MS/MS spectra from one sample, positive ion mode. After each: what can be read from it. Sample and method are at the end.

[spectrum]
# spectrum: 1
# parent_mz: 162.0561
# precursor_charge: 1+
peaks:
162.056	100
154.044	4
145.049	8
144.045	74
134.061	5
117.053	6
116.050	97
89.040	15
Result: Likely formula C9H7NO2 ([M+H]+, ion C9H8NO2+). tR 2.7 min.
Peak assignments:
  89.040 C7H5+ loss of C2H3NO2
  116.050 C8H6N+ loss of CH2O2
  134.061 C8H8NO+ loss of CO
  144.045 C9H6NO+ loss of H2O

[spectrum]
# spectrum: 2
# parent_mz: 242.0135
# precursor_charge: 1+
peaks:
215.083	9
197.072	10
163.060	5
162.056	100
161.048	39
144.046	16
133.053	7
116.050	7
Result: Likely formula C9H7NO5S ([M+H]+, ion C9H8NO5S+). tR 2.7 min.
Chance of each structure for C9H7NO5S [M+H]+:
  (2-oxo-1H-quinolin-8-yl) hydrogen sulfate, O=c1ccc2cccc(OS(=O)(=O)O)c2[nH]1 (0.24)
  (8-hydroxyquinolin-5-yl) hydrogen sulfate, O=S(=O)(O)Oc1ccc(O)c2ncccc12 (0.10)
  2,8-Quinolinediol 2-sulfate, O=S(=O)(O)Oc1ccc2cccc(O)c2n1 (0.03)
  other (0.63)
Peak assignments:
  116.050 C8H6N+
  144.046 C9H6NO+ loss of H2O4S
  162.056 C9H8NO2+ loss of SO3

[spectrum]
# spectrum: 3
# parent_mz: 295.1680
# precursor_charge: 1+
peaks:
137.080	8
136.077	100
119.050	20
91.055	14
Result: H-Tyr-Leu-OH, CC(C)CC(NC(=O)C(N)Cc1ccc(O)cc1)C(=O)O or a close isomer (C15H22N2O4, [M+H]+). Class: Carboxylic acids and derivatives. tR 2.7 min.
Chance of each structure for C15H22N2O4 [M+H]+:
  H-Tyr-Leu-OH, CC(C)CC(NC(=O)C(N)Cc1ccc(O)cc1)C(=O)O (0.41)
  H-Tyr-Ile-OH, CCC(C)C(NC(=O)C(N)Cc1ccc(O)cc1)C(=O)O (0.09)
  other (0.50)
Peak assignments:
  91.055 C7H7+
  119.050 C8H7O+
  136.077 C8H10NO+

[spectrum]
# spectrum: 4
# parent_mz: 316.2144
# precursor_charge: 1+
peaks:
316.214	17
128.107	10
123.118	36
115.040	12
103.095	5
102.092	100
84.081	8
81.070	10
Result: Likely formula C16H29NO5 ([M+H]+, ion C16H30NO5+). Class: Fatty Acyls. tR 2.8 min.
Chance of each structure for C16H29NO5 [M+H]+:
  COC(=O)CCC(=O)OCCN1C(C)(C)CC(O)CC1(C)C (0.11)
  CC1(C)CC(OC(=O)CCCC(=O)O)CC(C)(C)N1CCO (in silico) (0.03)
  COC(=O)CCC(=O)OC1CC(C)(C)N(CCO)C(C)(C)C1 (in silico) (0.03)
  other (0.83)
Peak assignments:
  81.070 C6H9+
  84.081 C5H10N+
  102.092 C5H12NO+
  115.040 C5H7O3+
  123.118 C9H15+
  128.107 C7H14NO+
  316.214 C16H30NO5+ (precursor)

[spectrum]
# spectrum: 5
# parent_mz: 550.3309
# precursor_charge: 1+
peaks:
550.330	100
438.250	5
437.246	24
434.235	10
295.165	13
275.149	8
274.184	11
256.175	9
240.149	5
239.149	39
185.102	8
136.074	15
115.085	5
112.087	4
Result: Likely formula C26H43N7O6 ([M+H]+, ion C26H44N7O6+). Class: Polypeptides. tR 2.9 min.
Chance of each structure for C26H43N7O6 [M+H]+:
  CC(C)CC(NC(=O)C(Cc1ccc(O)cc1)NC(=O)C(CCCN=C(N)N)NC(=O)C(N)C(C)C)C(=O)O (0.25)
  CCC(C)C(NC(=O)C(Cc1ccc(O)cc1)NC(=O)C(CCCNC(=N)N)NC(=O)C(N)C(C)C)C(=O)O (in silico) (0.09)
  other (0.66)
Peak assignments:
  112.087 C5H10N3+
  115.085 C5H11N2O+
  185.102 C7H13N4O2+
  240.149 C15H18N3+
  274.184 C11H24N5O3+
  434.235 C21H32N5O5+
  437.246 C20H33N6O5+
  550.330 C26H44N7O6+ (precursor)

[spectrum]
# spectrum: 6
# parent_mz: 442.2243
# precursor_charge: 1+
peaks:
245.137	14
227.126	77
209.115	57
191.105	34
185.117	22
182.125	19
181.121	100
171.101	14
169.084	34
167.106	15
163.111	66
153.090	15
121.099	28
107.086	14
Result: Likely formula C18H32O11 ([M+NH4]+, ion C18H36NO11+). tR 3.0 min.
Peak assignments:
  107.086 C8H11+
  121.099 C9H13+
  153.090 C9H13O2+
  163.111 C11H15O+
  167.106 C10H15O2+
  169.084 C9H13O3+
  171.101 C9H15O3+
  181.121 C11H17O2+
  185.117 C10H17O3+
  191.105 C12H15O2+
  209.115 C12H17O3+
  227.126 C12H19O4+
  245.137 C12H21O5+

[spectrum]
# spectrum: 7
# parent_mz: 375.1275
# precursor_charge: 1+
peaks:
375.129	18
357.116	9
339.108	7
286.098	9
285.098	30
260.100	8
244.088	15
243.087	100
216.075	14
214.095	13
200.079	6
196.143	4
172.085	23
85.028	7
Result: Likely formula C17H18N4O6 ([M+H]+, ion C17H19N4O6+). Class: Pteridines and derivatives. tR 3.1 min.
Chance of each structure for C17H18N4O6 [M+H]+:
  Cc1cc2nc3c(=O)[nH]c(=O)nc-3n(CC(O)C(O)C(=O)CO)c2cc1C (0.27)
  Cc1cc2nc3c(=O)[nH]c(=O)nc-3n(CC3OC(O)C(O)C3O)c2cc1C (0.06)
  other (0.67)
Peak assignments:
  85.028 C4H5O2+
  172.085 C10H10N3+
  214.095 C12H12N3O+
  216.075 C11H10N3O2+
  243.087 C12H11N4O2+
  260.100 C13H14N3O3+
  285.098 C14H13N4O3+ loss of C3H6O3
  339.108 C17H15N4O4+ loss of 2 H2O
  357.116 C17H17N4O5+ loss of H2O
  375.129 C17H19N4O6+ (precursor)

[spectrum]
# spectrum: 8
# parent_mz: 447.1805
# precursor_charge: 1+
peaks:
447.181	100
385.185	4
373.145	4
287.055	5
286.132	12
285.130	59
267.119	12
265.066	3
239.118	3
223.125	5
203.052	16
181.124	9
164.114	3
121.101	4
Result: Likely formula C18H32O11 ([M+Na]+, ion C18H32NaO11+). tR 3.2 min.
Peak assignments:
  121.101 C9H13+
  181.124 C11H17O2+
  267.119 C12H20NaO5+
  285.130 C12H22NaO6+
  385.185 C17H30NaO8+ loss of CH2O3
  447.181 C18H32NaO11+ (precursor)

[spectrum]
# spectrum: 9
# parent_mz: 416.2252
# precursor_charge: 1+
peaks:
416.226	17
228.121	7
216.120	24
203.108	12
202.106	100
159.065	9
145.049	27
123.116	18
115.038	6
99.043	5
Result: Likely formula C20H33NO8 ([M+H]+, ion C20H34NO8+). tR 3.2 min.
Peak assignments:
  99.043 C5H7O2+
  115.038 C5H7O3+
  123.116 C9H15+
  145.049 C6H9O4+
  159.065 C7H11O4+
  202.106 C9H16NO4+
  216.120 C10H18NO4+
  228.121 C11H18NO4+
  416.226 C20H34NO8+ (precursor)

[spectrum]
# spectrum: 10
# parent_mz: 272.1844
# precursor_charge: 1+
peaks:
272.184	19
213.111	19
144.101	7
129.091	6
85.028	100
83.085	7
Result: CAR 7:1, C14H25NO4, [M+H]+; acylcarnitine by its class-specific fragments. tR 3.3 min.
Peak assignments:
  83.085 C6H11+
  85.028 C4H5O2+
  129.091 C7H13O2+
  144.101 C7H14NO2+
  213.111 C11H17O4+ loss of C3H9N
  272.184 C14H26NO4+ (precursor)

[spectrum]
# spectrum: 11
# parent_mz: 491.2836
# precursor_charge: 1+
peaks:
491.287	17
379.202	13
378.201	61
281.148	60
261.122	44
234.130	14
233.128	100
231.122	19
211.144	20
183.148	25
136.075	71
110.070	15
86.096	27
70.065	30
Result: Likely formula C25H38N4O6 ([M+H]+, ion C25H39N4O6+). Class: Polypeptides. tR 3.5 min.
Chance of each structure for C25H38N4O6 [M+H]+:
  CCC(C)C(N)C(=O)N1CCCC1C(=O)NC(Cc1ccc(O)cc1)C(=O)NC(C(=O)O)C(C)C (in silico) (0.11)
  CC(C)CC(N)C(=O)N1CCCC1C(=O)NC(Cc1ccc(O)cc1)C(=O)NC(C(=O)O)C(C)C (in silico) (0.08)
  other (0.81)
Peak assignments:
  70.065 C4H8N+
  86.096 C5H12N+
  110.070 C5H8N3+
  136.075 C8H10NO+
  183.148 C10H19N2O+
  211.144 C11H19N2O2+
  233.128 C13H17N2O2+
  261.122 C14H17N2O3+
  281.148 C14H21N2O4+
  378.201 C19H28N3O5+
  491.287 C25H39N4O6+ (precursor)

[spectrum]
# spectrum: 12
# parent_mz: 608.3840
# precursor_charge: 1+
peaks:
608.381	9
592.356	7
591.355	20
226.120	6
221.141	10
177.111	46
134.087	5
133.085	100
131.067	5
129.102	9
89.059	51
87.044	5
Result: [M+NH4]+ of C26H54O14. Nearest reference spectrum HO-PEG13-OH, OCCOCCOCCOCCOCCOCCOCCOCCOCCOCCOCCOCCOCCO; the fit is partial, so an isomer is as likely. tR 3.5 min.
Peak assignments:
  87.044 C4H7O2+
  89.059 C4H9O2+
  133.085 C6H13O3+
  177.111 C8H17O4+
  591.355 C26H55O14+ loss of NH3
  608.381 C26H58NO14+ (precursor)

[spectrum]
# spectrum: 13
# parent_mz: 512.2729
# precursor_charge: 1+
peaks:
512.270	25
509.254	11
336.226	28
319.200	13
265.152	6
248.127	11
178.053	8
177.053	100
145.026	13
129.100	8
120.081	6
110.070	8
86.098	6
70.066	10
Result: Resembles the [M+H]+ spectrum of Di-feruloyl-spermidine (COc1cc(C=CC(=O)NCCCCNCCCNC(=O)C=Cc2ccc(O)c(OC)c2)ccc1O, m/z 498.2599); the precursor differs by +CH2. 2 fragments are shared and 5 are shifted. Formula C28H37N3O6, [M+H]+. The formula is firmer than the structure. tR 3.5 min.
Peak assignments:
  177.053 C10H9O3+
  248.127 C14H18NO3+
  319.200 C18H27N2O3+
  336.226 C18H30N3O3+
  512.270 C28H38N3O6+ (precursor)

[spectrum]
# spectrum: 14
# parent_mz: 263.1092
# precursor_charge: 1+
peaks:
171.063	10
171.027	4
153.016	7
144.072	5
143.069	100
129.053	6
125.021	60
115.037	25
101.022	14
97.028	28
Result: Likely formula C11H18O7 ([M+H]+, ion C11H19O7+). tR 3.6 min.
Peak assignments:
  97.028 C5H5O2+
  101.022 C4H5O3+
  115.037 C5H7O3+
  125.021 C6H5O3+
  129.053 C6H9O3+
  143.069 C7H11O3+

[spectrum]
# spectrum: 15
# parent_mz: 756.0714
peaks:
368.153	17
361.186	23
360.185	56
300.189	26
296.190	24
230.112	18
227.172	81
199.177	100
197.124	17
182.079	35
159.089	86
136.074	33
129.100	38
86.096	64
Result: No confident match or formula. tR 4.1 min.

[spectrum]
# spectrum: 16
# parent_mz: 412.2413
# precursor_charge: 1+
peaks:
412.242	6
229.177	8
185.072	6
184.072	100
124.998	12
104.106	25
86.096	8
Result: Composition C18H39NO7P+; not identified further. Class: Glycerophospholipids. tR 4.8 min.
Peak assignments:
  86.096 C5H12N+
  104.106 C5H14NO+
  124.998 C2H6O4P+
  184.072 C5H15NO4P+
  229.177 C13H25O3+
  412.242 C18H39NO7P+ (precursor)

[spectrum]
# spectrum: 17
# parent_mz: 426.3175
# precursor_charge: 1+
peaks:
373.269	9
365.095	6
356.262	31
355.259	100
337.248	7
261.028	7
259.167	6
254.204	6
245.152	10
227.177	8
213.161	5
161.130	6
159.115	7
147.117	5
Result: Composition C24H44NO5+; not identified further. Class: Steroids and steroid derivatives. tR 5.3 min.
Peak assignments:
  147.117 C11H15+
  159.115 C12H15+
  161.130 C12H17+
  213.161 C16H21+
  227.177 C17H23+
  337.248 C24H33O+ loss of H11NO4
  355.259 C24H35O2+ loss of H9NO3
  373.269 C24H37O3+ loss of 2 H2O + NH3

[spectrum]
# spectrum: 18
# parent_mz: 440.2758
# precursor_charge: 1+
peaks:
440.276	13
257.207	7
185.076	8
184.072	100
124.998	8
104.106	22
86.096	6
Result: Level 3: LPC 12:0 | C20H42NO7P | [M+H]+. tR 5.4 min.
Peak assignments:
  86.096 C5H12N+
  104.106 C5H14NO+
  124.998 C2H6O4P+
  184.072 C5H15NO4P+
  440.276 C20H43NO7P+ (precursor)

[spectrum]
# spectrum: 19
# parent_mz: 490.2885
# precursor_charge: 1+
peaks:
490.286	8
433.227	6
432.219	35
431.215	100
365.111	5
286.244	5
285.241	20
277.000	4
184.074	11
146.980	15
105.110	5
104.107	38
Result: [M+Na]+ of C22H46NO7P. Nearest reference: LPC 14:0; the fit is partial. Branching and the place of the chain on the backbone are not determined. tR 6.0 min.
Peak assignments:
  104.107 C5H14NO+
  146.980 C2H5NaO4P+
  285.241 C17H33O3+
  431.215 C19H37NaO7P+ loss of C3H9N
  433.227 C19H39NaO7P+ loss of C3H7N
  490.286 C22H46NNaO7P+ (precursor)

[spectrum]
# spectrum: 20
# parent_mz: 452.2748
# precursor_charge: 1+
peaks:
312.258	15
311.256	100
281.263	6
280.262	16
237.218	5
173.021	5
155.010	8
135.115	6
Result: [M+H]+ of LPE 16:1, C21H42NO7P (rule-based lipid annotation). tR 6.2 min.
Peak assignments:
  135.115 C10H15+
  155.010 C3H8O5P+
  237.218 C16H29O+
  280.262 C18H34NO+
  311.256 C19H35O3+

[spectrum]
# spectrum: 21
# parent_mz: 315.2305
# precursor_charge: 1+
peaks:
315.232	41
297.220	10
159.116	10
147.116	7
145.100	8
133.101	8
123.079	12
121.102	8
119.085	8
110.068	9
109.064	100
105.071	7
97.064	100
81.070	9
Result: [M+H]+ of progesterone (C21H30O2); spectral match. CC(=O)C1CCC2C3CCC4=CC(=O)CCC4(C)C3CCC12C Alternative with the same formula: CC(=O)C1CCC2C3CC=C4CC(=O)CCC4(C)C3CCC12C. tR 6.2 min.
Peak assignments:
  81.070 C6H9+
  97.064 C6H9O+
  105.071 C8H9+
  109.064 C7H9O+
  119.085 C9H11+
  121.102 C9H13+
  123.079 C8H11O+
  133.101 C10H13+
  145.100 C11H13+
  147.116 C11H15+
  159.116 C12H15+
  297.220 C21H29O+ loss of H2O
  315.232 C21H31O2+ (precursor)

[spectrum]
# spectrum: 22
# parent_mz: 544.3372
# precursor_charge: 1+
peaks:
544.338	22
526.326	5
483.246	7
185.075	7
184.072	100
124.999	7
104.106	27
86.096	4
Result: Fragments are those of a lysophosphatidylcholine. Mass fits LPC 20:4, C28H50NO7P, as [M+H]+. Double-bond position and branching are not determined. tR 6.4 min.
Peak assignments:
  86.096 C5H12N+
  104.106 C5H14NO+
  124.999 C2H6O4P+
  184.072 C5H15NO4P+
  526.326 C28H49NO6P+ loss of H2O
  544.338 C28H51NO7P+ (precursor)

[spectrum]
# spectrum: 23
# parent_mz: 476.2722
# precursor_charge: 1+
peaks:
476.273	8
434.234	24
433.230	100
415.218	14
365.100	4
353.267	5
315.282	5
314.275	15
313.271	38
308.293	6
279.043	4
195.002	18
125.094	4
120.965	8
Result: C21H44NO7P, [M+Na]+: LPE 16:0 or an isomer (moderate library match). The spectrum gives chain length, not branching or attachment site. tR 6.6 min.
Peak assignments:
  313.271 C19H37O3+
  353.267 C19H38NaO4+
  415.218 C19H37NaO6P+ loss of C2H7NO
  433.230 C19H39NaO7P+ loss of C2H5N
  476.273 C21H44NNaO7P+ (precursor)

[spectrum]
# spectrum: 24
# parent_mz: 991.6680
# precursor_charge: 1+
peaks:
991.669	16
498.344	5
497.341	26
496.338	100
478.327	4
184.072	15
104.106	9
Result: Composition C48H101N2O14P2+; not identified further. Class: Glycerophospholipids. tR 6.6 min.
Peak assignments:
  104.106 C5H14NO+
  184.072 C5H15NO4P+
  991.669 C48H101N2O14P2+ (precursor)

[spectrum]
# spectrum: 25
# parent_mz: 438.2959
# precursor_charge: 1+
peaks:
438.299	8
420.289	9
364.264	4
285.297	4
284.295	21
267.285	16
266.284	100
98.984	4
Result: C21H44NO6P, [M+H]+: LPE O-16:1 or an isomer (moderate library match). The chain is known only by its carbons and double bonds. tR 6.7 min.
Peak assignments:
  98.984 H4O4P+
  266.284 C18H36N+
  284.295 C18H38NO+
  420.289 C21H43NO5P+ loss of H2O
  438.299 C21H45NO6P+ (precursor)

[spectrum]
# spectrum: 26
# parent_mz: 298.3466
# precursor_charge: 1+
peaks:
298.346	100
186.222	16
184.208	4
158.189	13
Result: Composition C20H44N+; not identified further. tR 6.9 min.
Peak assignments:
  158.189 C10H24N+
  186.222 C12H28N+
  298.346 C20H44N+ (precursor)

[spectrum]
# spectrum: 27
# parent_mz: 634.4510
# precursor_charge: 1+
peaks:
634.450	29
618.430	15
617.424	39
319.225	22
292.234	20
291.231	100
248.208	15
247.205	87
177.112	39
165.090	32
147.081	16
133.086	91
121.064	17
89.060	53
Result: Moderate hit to Nonoxynol-9, CCCCCCCCCc1ccc(OCCOCCOCCOCCOCCOCCOCCOCCOCCO)cc1; C33H60O10 as [M+NH4]+. The formula is firmer than the structure. tR 7.2 min.
Peak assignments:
  89.060 C4H9O2+
  121.064 C8H9O+
  133.086 C6H13O3+
  147.081 C10H11O+
  165.090 C10H13O2+
  177.112 C8H17O4+
  247.205 C17H27O+
  291.231 C19H31O2+
  617.424 C33H61O10+ loss of NH3
  634.450 C33H64NO10+ (precursor)

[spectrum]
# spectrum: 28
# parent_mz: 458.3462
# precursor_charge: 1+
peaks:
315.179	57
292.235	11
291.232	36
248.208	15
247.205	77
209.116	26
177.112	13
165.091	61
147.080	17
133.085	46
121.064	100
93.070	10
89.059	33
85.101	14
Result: Likely formula C25H44O6 ([M+NH4]+, ion C25H48NO6+). Class: Benzene and substituted derivatives. tR 7.3 min.
Chance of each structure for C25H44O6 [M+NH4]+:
  CCCCCCC(C)(C)c1ccc(OCCOCCOCCOCCOCCO)cc1 (0.43)
  CCCCCCCCCc1ccc(OCCOCCOCCOCCOCCO)cc1 (0.11)
  CCCCCC(C)(CC)c1ccc(OCCOCCOCCOCCOCCO)cc1 (0.04)
  CCC(C)CCC(CC)c1ccc(OCCOCCOCCOCCOCCO)cc1 (0.04)
  other (0.38)
Peak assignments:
  85.101 C6H13+
  93.070 C7H9+
  121.064 C8H9O+
  147.080 C10H11O+
  165.091 C10H13O2+
  209.116 C12H17O3+
  247.205 C17H27O+
  315.179 C16H27O6+

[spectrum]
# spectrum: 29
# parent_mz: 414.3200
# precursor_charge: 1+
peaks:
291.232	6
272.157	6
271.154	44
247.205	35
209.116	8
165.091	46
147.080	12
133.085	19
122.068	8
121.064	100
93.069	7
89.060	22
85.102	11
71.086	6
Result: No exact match. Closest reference: MG 18:3 ([M+NH4]+ 370.2952), shifted by +44.0262 (+C2H4O). (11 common, 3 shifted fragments) So [M+NH4]+ of C23H40O5. The link is tentative. tR 7.3 min.
Peak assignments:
  71.086 C5H11+
  85.102 C6H13+
  93.069 C7H9+
  121.064 C8H9O+
  147.080 C10H11O+
  165.091 C10H13O2+
  209.116 C12H17O3+
  271.154 C14H23O5+

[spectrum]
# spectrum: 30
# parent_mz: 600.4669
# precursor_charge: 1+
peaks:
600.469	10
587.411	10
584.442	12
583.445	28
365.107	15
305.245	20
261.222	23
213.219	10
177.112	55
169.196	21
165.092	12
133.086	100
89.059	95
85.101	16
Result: Level 3: C30H62O10 | [M+NH4]+ | Polidocanol or isomer | C(COCCOCCOCCOCCOCCO)OCCOCCOCCOCCCCCCCCCCCC Branching and double-bond position are not determined by this spectrum. (Organic oxygen compounds / Organooxygen compounds). tR 7.4 min.
Peak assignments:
  85.101 C6H13+
  89.059 C4H9O2+
  133.086 C6H13O3+
  169.196 C12H25+
  177.112 C8H17O4+
  213.219 C14H29O+
  583.445 C30H63O10+ loss of NH3
  600.469 C30H66NO10+ (precursor)

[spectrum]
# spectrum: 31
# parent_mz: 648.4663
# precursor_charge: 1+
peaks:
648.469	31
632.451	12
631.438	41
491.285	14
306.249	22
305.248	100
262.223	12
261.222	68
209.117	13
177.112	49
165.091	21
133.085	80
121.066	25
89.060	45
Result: Likely formula C34H62O10 ([M+NH4]+, ion C34H66NO10+). tR 7.4 min.
Peak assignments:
  121.066 C8H9O+
  165.091 C10H13O2+
  209.117 C12H17O3+
  261.222 C18H29O+
  305.248 C20H33O2+
  491.285 C24H43O10+
  631.438 C34H63O10+ loss of NH3
  648.469 C34H66NO10+ (precursor)

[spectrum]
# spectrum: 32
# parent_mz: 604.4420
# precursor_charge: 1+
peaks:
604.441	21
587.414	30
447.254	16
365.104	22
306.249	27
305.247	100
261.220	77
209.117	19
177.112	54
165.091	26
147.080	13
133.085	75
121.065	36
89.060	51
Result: Likely formula C32H58O9 ([M+NH4]+, ion C32H62NO9+). tR 7.5 min.
Chance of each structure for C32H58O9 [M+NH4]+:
  CCCCCCCCCCc1ccc(OCCOCCOCCOCCOCCOCCOCCOCCO)cc1 (in silico) (0.14)
  other (0.86)
Peak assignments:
  121.065 C8H9O+
  147.080 C10H11O+
  165.091 C10H13O2+
  209.117 C12H17O3+
  261.220 C18H29O+
  305.247 C20H33O2+
  447.254 C22H39O9+
  587.414 C32H59O9+ loss of NH3
  604.441 C32H62NO9+ (precursor)

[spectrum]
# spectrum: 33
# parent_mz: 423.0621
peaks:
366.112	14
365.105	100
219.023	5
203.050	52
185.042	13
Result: No annotation. tR 7.7 min.

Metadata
Source given for the study: food metagenome
Acquired on: maXis
Preparation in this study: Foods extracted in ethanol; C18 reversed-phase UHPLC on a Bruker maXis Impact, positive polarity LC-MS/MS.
Material: food
Method: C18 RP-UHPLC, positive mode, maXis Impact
Extract: ethanol
Dose: 1x dilution
Study: FOOD Project - Plate 1
